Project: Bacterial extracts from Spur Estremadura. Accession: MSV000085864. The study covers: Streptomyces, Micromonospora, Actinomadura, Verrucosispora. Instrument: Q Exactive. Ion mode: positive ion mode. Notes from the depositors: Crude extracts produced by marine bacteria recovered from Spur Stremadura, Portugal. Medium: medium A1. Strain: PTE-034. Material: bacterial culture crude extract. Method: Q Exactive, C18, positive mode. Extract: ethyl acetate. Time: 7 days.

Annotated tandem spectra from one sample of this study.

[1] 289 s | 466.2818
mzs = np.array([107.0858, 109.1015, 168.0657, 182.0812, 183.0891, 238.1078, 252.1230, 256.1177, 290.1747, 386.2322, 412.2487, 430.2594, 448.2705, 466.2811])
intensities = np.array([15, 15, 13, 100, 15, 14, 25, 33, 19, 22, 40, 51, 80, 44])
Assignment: Ion C25H40NO7+, likely [M+H]+ of C25H39NO7; structure open.

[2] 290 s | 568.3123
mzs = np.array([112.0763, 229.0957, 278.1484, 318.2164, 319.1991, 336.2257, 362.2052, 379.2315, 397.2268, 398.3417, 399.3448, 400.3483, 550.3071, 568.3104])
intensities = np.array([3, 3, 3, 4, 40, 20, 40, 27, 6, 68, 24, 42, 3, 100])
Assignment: Unassigned.

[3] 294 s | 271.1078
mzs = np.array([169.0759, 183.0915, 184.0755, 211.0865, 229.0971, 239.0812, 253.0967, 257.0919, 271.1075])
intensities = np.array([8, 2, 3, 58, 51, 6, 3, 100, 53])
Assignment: Ion C15H15N2O3+, likely [M+H]+ of C15H14N2O3; structure open.
Ranked candidates for C15H14N2O3 [M+H]+: Sphecoline C, COC(=O)c1cc2c([nH]c3ccccc32)c(C(C)O)n1 (14%); COC(=O)c1cc2c([nH]c3ccccc32)c(CCO)n1 (in silico) (4%); other (82%)

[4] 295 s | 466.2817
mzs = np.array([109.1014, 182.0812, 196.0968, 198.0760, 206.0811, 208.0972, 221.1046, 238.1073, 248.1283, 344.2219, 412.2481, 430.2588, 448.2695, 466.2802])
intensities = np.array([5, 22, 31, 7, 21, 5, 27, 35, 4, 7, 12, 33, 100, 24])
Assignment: Ion C25H40NO7+, likely [M+H]+ of C25H39NO7; structure open.

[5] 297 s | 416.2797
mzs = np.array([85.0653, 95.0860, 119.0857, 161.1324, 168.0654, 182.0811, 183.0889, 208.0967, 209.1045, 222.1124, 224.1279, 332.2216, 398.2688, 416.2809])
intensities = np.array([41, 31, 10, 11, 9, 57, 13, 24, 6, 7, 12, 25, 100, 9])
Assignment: Level 3: C25H37NO4 | [M+H]+ | Piericidin-A1-CD or isomer | CC=C(C)C(O)C(C)C=C(C)C=CCC(C)=CCc1[nH]c(OC)c(OC)c(=O)c1C. Compound class: Lipids and lipid-like molecules > Prenol lipids.

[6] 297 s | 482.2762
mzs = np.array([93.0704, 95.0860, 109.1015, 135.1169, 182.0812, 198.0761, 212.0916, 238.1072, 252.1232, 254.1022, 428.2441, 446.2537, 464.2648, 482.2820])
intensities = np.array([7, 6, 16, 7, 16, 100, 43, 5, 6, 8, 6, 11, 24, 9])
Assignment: Ion formula probably C25H40NO8+.

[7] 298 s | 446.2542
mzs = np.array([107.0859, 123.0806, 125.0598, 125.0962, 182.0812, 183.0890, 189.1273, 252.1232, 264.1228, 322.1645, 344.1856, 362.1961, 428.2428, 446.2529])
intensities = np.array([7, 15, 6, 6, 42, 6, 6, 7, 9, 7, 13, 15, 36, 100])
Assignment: Ion formula C25H36NO6+; adduct and structure open.

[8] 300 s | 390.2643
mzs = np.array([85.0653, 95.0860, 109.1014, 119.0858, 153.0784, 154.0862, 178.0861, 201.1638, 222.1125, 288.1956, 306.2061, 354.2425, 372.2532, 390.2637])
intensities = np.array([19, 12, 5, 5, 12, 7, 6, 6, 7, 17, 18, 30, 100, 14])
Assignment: Ion C23H36NO4+, likely [M+H]+ of C23H35NO4; structure open.

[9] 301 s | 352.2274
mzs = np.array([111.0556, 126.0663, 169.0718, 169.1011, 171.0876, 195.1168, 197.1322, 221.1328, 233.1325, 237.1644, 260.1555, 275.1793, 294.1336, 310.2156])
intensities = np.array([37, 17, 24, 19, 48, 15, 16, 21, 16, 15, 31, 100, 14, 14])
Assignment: Ion formula C23H30NO2+; adduct and structure open.

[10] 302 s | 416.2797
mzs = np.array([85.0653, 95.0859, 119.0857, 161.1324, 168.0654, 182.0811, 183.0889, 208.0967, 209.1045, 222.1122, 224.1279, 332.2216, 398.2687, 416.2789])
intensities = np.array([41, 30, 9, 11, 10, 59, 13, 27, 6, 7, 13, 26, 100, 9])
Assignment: C25H37NO4, [M+H]+: Piericidin-A1-CD or an isomer (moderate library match). C(O)(C(C)=CC)C(C)C=C(C)C=CCC(C)=CCc1[nH]c(OC)c(OC)c(=O)c1C. Class: Prenol lipids.

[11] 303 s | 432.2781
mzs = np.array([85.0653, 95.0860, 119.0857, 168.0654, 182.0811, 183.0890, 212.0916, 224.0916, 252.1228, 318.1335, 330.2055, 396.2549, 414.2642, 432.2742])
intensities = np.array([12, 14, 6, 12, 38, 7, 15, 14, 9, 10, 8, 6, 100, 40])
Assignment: Ion C25H38NO5+, likely [M+H]+ of C25H37NO5; structure open. Class: Prenol lipids.

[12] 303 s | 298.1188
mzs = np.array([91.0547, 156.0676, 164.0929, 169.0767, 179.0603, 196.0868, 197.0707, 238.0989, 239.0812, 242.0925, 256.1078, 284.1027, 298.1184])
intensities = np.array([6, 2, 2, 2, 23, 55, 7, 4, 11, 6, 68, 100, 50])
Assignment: Ion C16H16N3O3+, likely [M+H]+ of C16H15N3O3; structure open. Class: Harmala alkaloids.
Ranked candidates for C16H15N3O3 [M+H]+: COC(=O)c1cc2c([nH]c3ccccc32)c(CNC(C)=O)n1 (in silico) (16%); COC(=O)c1cc2c([nH]c3ccc(NC(C)=O)cc32)c(C)n1 (10%); COC(=O)c1cc(C#CCNC(C)=O)c2cccc(N)c2n1 (4%); other (70%)

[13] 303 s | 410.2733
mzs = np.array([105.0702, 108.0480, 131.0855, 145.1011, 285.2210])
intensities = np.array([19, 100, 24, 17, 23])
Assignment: Ion C23H40NO3S+, likely [M+H]+ of C23H39NO3S; structure open. Class: Steroids and steroid derivatives.

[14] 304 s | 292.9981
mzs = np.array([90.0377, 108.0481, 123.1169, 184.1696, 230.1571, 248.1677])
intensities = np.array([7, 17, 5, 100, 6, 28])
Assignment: Unknown.

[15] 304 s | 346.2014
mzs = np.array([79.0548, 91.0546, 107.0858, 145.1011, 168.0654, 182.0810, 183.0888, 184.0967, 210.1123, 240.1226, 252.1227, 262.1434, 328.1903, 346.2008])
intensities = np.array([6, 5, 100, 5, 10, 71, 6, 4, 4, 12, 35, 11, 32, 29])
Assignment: Ion formula C20H28NO4+; adduct and structure open.

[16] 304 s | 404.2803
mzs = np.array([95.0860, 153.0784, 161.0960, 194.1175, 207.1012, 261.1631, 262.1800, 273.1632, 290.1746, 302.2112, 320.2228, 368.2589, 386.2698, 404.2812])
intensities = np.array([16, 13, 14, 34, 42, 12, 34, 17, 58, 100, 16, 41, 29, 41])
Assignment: Ion C24H38NO4+, likely [M+H]+ of C24H37NO4; structure open.

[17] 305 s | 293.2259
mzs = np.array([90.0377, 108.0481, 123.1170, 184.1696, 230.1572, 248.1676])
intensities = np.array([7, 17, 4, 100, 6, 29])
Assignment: Unknown.

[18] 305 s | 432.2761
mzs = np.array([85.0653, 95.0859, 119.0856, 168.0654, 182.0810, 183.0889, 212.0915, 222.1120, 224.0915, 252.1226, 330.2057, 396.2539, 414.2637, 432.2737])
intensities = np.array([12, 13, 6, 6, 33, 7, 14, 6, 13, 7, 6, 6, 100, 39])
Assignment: Ion C25H38NO5+, likely [M+H]+ of C25H37NO5; structure open. Class: Prenol lipids.

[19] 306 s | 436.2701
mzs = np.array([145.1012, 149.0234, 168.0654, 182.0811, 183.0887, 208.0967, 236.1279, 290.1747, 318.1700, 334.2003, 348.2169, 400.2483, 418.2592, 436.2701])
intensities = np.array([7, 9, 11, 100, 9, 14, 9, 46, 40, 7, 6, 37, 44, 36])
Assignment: Ion C24H38NO6+, likely [M+H]+ of C24H37NO6; structure open. Class: Prenol lipids.

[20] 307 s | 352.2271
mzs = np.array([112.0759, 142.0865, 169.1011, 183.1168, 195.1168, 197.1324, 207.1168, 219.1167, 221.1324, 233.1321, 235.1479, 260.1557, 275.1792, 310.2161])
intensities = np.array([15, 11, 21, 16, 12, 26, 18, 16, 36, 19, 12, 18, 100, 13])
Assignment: Ion formula C23H30NO2+; adduct and structure open.

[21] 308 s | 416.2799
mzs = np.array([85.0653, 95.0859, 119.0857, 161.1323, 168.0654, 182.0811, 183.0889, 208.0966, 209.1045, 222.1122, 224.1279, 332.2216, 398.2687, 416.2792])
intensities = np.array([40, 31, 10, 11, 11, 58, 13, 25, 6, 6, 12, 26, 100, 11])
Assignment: [M+H]+ of C25H37NO4. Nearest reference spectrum Piericidin-A1-CD, CC=C(C)C(O)C(C)C=C(C)C=CCC(C)=CCc1[nH]c(OC)c(OC)c(=O)c1C; the fit is partial, so an isomer is as likely. Class: Prenol lipids.

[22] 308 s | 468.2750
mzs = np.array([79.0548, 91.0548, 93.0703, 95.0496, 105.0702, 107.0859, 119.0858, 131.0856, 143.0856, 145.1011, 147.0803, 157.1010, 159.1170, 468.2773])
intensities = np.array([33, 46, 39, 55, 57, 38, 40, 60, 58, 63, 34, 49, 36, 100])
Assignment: Ion formula C28H38NO5+; adduct and structure open.
Ranked candidates for C28H39NO6 [M+H-H2O]+: Dracolactam B, CC1=CC=CC2OC(CC2O)C(O)C(O)C(C)C=CC=CC=CC(=O)NC(C)CC(O)C=CC=C1 (10%); other (90%)

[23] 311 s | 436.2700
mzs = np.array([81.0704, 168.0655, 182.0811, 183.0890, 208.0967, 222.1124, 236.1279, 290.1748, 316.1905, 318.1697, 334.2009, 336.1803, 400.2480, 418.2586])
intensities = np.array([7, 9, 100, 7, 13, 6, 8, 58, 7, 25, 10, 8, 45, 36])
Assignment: Ion C24H38NO6+, likely [M+H]+ of C24H37NO6; structure open. Class: Prenol lipids.

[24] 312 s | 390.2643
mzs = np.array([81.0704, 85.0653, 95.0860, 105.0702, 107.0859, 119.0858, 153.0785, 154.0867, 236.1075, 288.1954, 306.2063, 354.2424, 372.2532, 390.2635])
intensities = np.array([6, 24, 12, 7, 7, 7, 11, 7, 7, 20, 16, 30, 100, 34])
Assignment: Ion C23H36NO4+, likely [M+H]+ of C23H35NO4; structure open.

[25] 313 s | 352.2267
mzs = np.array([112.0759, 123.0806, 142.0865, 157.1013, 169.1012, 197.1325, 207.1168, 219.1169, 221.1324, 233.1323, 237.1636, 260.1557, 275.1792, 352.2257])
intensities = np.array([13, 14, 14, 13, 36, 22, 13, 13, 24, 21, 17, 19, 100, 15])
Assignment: Ion formula C23H30NO2+; adduct and structure open.

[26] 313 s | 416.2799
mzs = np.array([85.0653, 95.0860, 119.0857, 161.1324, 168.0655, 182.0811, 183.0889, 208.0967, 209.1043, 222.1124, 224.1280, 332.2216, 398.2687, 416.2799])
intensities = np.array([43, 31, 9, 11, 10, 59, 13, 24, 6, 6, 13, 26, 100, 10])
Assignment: C25H37NO4, [M+H]+: Piericidin-A1-CD or an isomer (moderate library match). CC=C(C)C(O)C(C)C=C(C)C=CCC(C)=CCc1[nH]c(OC)c(OC)c(=O)c1C. Belongs to Prenol lipids.

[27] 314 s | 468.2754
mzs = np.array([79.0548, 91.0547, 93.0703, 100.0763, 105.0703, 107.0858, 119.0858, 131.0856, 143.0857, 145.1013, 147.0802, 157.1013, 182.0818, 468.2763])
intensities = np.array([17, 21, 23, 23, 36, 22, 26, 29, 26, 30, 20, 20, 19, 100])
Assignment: Ion formula C28H38NO5+; adduct and structure open.
Ranked candidates for C28H39NO6 [M+H-H2O]+: Dracolactam B, CC1=CC=CC2OC(CC2O)C(O)C(O)C(C)C=CC=CC=CC(=O)NC(C)CC(O)C=CC=C1 (10%); other (90%)

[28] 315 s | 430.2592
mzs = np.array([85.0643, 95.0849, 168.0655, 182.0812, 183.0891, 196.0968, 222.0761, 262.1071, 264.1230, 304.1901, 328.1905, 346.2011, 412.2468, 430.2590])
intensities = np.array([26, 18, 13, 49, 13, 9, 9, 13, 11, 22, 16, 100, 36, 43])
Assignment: Ion formula C25H36NO5+; adduct and structure open. Class: Prenol lipids.

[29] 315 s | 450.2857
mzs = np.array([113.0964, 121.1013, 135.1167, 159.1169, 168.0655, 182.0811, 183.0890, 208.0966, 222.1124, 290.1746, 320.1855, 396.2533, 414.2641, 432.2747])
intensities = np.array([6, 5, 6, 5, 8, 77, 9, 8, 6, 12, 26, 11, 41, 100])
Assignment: Ion formula C25H40NO6+; adduct and structure open. Class: Prenol lipids.

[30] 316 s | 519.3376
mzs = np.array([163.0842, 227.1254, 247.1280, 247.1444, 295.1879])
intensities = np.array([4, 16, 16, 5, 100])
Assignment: Unassigned.

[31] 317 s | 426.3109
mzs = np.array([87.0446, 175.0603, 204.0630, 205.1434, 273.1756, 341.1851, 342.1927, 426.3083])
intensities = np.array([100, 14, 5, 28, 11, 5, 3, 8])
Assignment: Unknown.

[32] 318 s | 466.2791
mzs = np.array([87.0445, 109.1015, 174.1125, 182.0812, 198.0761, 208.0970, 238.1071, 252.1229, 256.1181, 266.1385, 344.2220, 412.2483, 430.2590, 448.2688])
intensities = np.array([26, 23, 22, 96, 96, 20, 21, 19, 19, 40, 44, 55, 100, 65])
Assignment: Ion C25H40NO7+, likely [M+H]+ of C25H39NO7; structure open.

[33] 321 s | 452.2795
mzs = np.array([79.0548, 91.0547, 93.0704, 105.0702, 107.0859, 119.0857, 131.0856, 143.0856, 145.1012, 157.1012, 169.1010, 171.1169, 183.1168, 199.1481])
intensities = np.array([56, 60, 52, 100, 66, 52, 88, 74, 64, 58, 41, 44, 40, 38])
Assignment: Ion formula C28H38NO4+; adduct and structure open.
